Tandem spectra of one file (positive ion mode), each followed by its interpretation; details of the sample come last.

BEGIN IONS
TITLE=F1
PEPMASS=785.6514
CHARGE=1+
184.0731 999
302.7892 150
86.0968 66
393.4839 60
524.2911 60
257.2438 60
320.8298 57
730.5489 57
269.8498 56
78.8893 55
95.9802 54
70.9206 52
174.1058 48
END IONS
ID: Fragments are those of a sphingomyelin. Mass fits SM 40:2;O2, C45H89N2O6P, as [M+H]+. Observed at 14.1 min. Energy setting: 30.
Fragment ions: 86.0968 = C5H12N+ | 184.0731 = C5H15NO4P+

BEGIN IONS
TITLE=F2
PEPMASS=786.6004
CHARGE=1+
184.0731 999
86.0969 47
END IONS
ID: PC 36:2, C44H84NO8P, [M+H]+; phosphatidylcholine by its class-specific fragments. Sum composition; the individual chains are not resolved. Observed at 14.1 min. Energy setting: 30.
Fragment ions: 86.0969 = C5H12N+ | 184.0731 = C5H15NO4P+

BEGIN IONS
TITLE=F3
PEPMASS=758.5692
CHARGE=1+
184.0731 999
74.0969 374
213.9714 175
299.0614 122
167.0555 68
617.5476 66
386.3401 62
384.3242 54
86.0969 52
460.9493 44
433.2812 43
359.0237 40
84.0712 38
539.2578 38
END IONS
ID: Composition C42H81NO8P+; not identified further. Class: Glycerophospholipids. Observed at 14.1 min. Energy setting: 30.
Fragment ions: 74.0969 = C4H12N+ | 86.0969 = C5H12N+ | 184.0731 = C5H15NO4P+

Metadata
Instrument: Thermo Q Exactive HF-X Orbitrap
Preparation in this study: Cells treated 24 h, MTBE/methanol lipid extraction with SPLASH LIPIDOMIX internal standard; reversed phase C30 LC, Q Exactive HF-X, polarity switching, MS 200-1400 m/z.
Method: data-dependent MS2, positive mode
Run type: pooled QC
Run details: material: Hep3B Cells; chromatography: Reversed phase; Thermo Accucore C30 (150 x 2.1mm,2.6um)
Title: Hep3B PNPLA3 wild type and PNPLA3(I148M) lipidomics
